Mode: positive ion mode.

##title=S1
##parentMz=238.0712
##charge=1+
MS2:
{121.0283, 4} <C7H5O2+>
{123.0458, 8}
{147.0455, 4} <C9H7O2+ loss of C2H5NO3>
{149.0246, 5} <C8H5O3+ loss of C3H7NO2>
{151.0422, 11}
{163.0412, 7}
{164.0336, 7}
{175.0439, 4}
{192.0664, 100} <C10H10NO3+ loss of CH2O2>
{193.0682, 11}
C11H12NO5+; most likely C11H11NO5 as [M+H]+. No structure assigned. Likely class: Carboxylic acids and derivatives. Estimated probability 0.97. RT = 2.3 min.
Candidates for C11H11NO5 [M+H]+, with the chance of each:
19% CC(C(=O)O)N1Cc2c(O)cc(O)cc2C1=O (in silico)
81% other

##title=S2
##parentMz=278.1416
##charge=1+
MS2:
{99.0845, 7}
{102.0530, 8}
{106.0335, 32} <C3H8NOS+>
{109.1039, 21}
{110.0763, 10}
{117.0018, 11} <C4H5O2S+>
{120.0823, 39} <C8H10N+>
{121.0850, 5}
{125.0966, 5} <C8H13O+>
{127.1121, 21} <C8H15O+>
{129.1077, 8}
{130.0760, 4}
{134.0280, 13} <C4H8NO2S+>
{135.0129, 34}
{136.0136, 7}
{136.0760, 5} <C8H10NO+>
{152.0389, 100} <C4H10NO3S+>
{153.0394, 12}
{154.0331, 6}
{159.0926, 4}
{169.0996, 4}
{193.1062, 5}
{204.0417, 5}
{223.1548, 4}
{261.1198, 6}
C12H24NO4S+; most likely C12H23NO4S as [M+H]+. No structure assigned. Likely class: Carboxylic acids and derivatives. Estimated probability 0.93. RT = 2.8 min.
Candidates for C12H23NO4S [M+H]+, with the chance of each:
16% CCCCCCCC(=O)S(=O)CCC(N)C(=O)O (in silico)
84% other

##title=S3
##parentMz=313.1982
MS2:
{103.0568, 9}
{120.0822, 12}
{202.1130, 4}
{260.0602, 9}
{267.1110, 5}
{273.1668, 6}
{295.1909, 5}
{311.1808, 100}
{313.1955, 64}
Unknown. RT = 3.1 min

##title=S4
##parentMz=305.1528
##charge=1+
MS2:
{102.0933, 6}
{109.1030, 10}
{116.0723, 4}
{116.1104, 6}
{120.0838, 5} <C5H14NS+>
{127.1125, 9} <C8H15O+>
{144.0095, 6}
{145.0500, 10} <C6H9O4+>
{159.0841, 100} <C8H15OS+>
{160.0861, 11}
{162.0217, 15}
{184.1159, 7} <C10H18NS+>
{202.1082, 14} <C9H16NO4+>
{287.1399, 6}
C13H25N2O4S+; most likely C13H24N2O4S as [M+H]+. No structure assigned. Likely class: Carboxylic acids and derivatives. Estimated probability 0.94. RT = 3.3 min

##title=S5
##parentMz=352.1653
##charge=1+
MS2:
{102.0963, 4}
{110.0740, 6}
{114.0567, 4}
{115.0544, 4} <C9H7+>
{116.0733, 4}
{117.0586, 8}
{120.0835, 15}
{130.0667, 12} <C9H8N+>
{131.0710, 6}
{132.0823, 31} <C9H10N+>
{133.0785, 4}
{134.0604, 4}
{144.0825, 15}
{145.0550, 7}
{145.0871, 5}
{146.0615, 21} <C9H8NO+>
{159.0919, 100} <C10H11N2+>
{160.0754, 9} <C10H10NO+>
{160.0954, 13}
{170.0598, 17} <C11H8NO+>
{175.0850, 5}
{178.0506, 9}
{183.1457, 6}
{188.0670, 6}
{192.0648, 15}
{202.1095, 8}
{215.1301, 5}
{216.1188, 4}
{221.1309, 4}
{231.1221, 5}
{234.1121, 8}
{291.1532, 6}
{335.1407, 5} <C20H19N2O3+ loss of NH3>
Level 3: C20H21N3O3 | [M+H]+ | Trp-Phe or isomer | NC(Cc1c[nH]c2ccccc12)C(=O)NC(Cc1ccccc1)C(=O)O. (Organic acids and derivatives / Carboxylic acids and derivatives). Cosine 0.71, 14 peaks. RT = 3.3 min

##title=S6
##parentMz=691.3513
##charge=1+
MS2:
{116.0740, 11}
{120.0821, 11}
{143.1147, 7}
{173.0998, 5}
{185.0992, 6} <C10H14FO2+>
{213.1228, 13}
{229.1091, 6}
{233.1670, 42}
{234.1689, 11}
{261.1575, 41}
{262.1657, 5}
{263.1043, 7}
{277.1552, 5}
{290.1969, 7}
{311.1813, 6}
{318.1812, 100} <C17H24N3O3+>
{319.1875, 29}
{339.1797, 7}
{352.2174, 6}
{359.1578, 7}
{377.1362, 7}
{395.2219, 5}
{396.2139, 8}
{401.2090, 6}
{403.2702, 25} <C22H35N4O3+>
{404.2754, 13} <C28H35FN+>
{431.2666, 8}
{432.2688, 11}
{439.1673, 6}
{472.1365, 9} <C31H19FNO3+>
{478.2334, 5}
{602.0236, 8}
{629.3209, 7} <C37H38FN8O+ loss of C2H6O2>
{661.3443, 7} <C38H42FN8O2+ loss of CH2O>
{677.3503, 5}
{688.2913, 16}
Formula only (level 4): C39H43FN8O3, [M+H]+. RT = 3.4 min

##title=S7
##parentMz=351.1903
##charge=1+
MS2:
{105.0698, 4} <C8H9+>
{120.0801, 7} <C8H10N+>
{130.0665, 5} <C9H8N+>
{132.0827, 41}
{192.1032, 100} <C11H14NO2+>
{193.1056, 16}
C18H27N2O5+; most likely C18H26N2O5 as [M+H]+. No structure assigned. Likely class: Carboxylic acids and derivatives. Estimated probability 0.91. RT = 3.5 min.
Candidates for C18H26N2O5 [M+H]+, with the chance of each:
37% CC(C)CC(NC(=O)C(Cc1ccccc1)NCCC(=O)O)C(=O)O
63% other

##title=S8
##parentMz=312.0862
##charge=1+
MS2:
{95.0922, 6}
{109.0686, 5}
{110.0702, 7}
{112.0740, 6}
{120.0821, 44}
{137.0255, 10}
{145.0483, 13}
{145.0970, 8}
{147.0812, 6}
{157.0872, 6}
{161.0928, 5}
{164.0386, 19}
{165.0187, 86} <C8H5O4+>
{166.0202, 17}
{168.0779, 14}
{177.0396, 5}
{185.0988, 16}
{186.1096, 10}
{191.1184, 6}
{195.0826, 10}
{202.1077, 7}
{214.1089, 6}
{217.0783, 6}
{219.0677, 5}
{220.0762, 17} <C15H10NO+ loss of C2H4O4>
{223.0668, 6}
{224.0701, 9} <C14H10NO2+ loss of C3H4O3>
{238.0876, 11} <C15H12NO2+ loss of C2H2O3>
{248.0761, 13}
{249.0777, 12}
{261.0995, 6}
{264.0655, 14} <C16H10NO3+ loss of CH4O2>
{266.0806, 100} <C16H12NO3+ loss of CH2O2>
{267.0847, 26}
{268.0982, 19} <C16H14NO3+ loss of CO2>
{285.0907, 5}
C17H14NO5+; most likely C17H13NO5 as [M+H]+. No structure assigned. Estimated probability 0.90. RT = 3.8 min

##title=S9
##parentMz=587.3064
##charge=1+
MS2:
{116.0722, 7}
{178.0506, 8} <C9H8NO3+>
{213.1233, 100} <C10H17N2O3+>
{214.1271, 12}
{232.0985, 5} <C13H14NO3+>
{234.1132, 100} <C13H16NO3+>
{235.1151, 12}
{262.1078, 32} <C14H16NO4+>
{263.1110, 5}
Ion formula C30H43N4O8+; adduct and structure open. This ion alone may not settle the call. Estimated probability 0.95. RT = 4.0 min

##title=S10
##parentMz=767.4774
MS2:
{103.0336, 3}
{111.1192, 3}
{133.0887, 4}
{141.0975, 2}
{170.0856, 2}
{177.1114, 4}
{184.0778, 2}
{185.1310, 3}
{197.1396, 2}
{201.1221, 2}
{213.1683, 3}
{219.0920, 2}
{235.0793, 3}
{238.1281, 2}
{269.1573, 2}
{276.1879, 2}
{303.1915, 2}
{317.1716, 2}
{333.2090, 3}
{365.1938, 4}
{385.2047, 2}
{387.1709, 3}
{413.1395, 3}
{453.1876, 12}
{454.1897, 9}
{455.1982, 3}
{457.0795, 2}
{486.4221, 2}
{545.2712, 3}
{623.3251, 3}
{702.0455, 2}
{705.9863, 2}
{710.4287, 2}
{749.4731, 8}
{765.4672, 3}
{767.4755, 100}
Unassigned. RT = 5.1 min

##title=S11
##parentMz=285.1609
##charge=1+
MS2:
{95.0515, 15}
{147.1167, 16} <C11H15+>
{173.0369, 100} <C7H10O3P+>
{174.0415, 9}
{229.0997, 11} <C11H18O3P+ loss of C4H8>
C15H26O3P+; most likely C15H25O3P as [M+H]+. No structure assigned. Likely class: Benzene and substituted derivatives. Estimated probability 0.99. RT = 6.1 min

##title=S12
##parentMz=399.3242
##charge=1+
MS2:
{95.0850, 12} <C7H11+>
{105.0725, 9}
{107.0865, 56} <C8H11+>
{109.0683, 9}
{109.1018, 12} <C8H13+>
{117.0681, 5}
{119.0875, 8}
{121.1041, 19}
{123.1188, 7}
{131.0881, 13}
{135.1176, 16} <C10H15+>
{137.0989, 5}
{147.0846, 13}
{147.1152, 7}
{149.0973, 10} <C10H13O+>
{149.1326, 38} <C11H17+>
{150.1367, 6}
{155.0865, 4} <C12H11+>
{159.1183, 7} <C12H15+>
{163.1478, 35} <C12H19+>
{164.1549, 5}
{165.0926, 9} <C10H13O2+>
{176.1168, 6}
{177.1576, 5}
{179.1388, 4}
{187.1132, 5} <C13H15O+>
{197.1315, 5}
{199.1498, 6} <C15H19+>
{213.1612, 5}
{233.2255, 5}
{256.1794, 8}
{279.2281, 6}
{337.2023, 6}
{381.3141, 24} <C27H41O+ loss of H2O>
{382.3170, 11}
{399.3257, 100} <C27H43O2+ (precursor)>
Ion formula C27H43O2+; adduct and structure open. Estimated probability 0.99. RT = 6.4 min.
Candidates, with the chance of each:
14% Secalciferol, C=C1CCC(O)CC1=CC=C1CCCC2(C)C1CCC2C(C)CCC(O)C(C)(C)O as [M+H-H2O]+
4% CC1=C(CCC(C)C)OCC23CCC4C(CC=C5CC(O)CCC54C)C2CCC13 as [M+H]+
82% other

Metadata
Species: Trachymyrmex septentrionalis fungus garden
Acquired on: maXis
Extract: dichloromethane:methanol 2:1
Method: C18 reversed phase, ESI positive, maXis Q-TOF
Material: fungus garden
Title: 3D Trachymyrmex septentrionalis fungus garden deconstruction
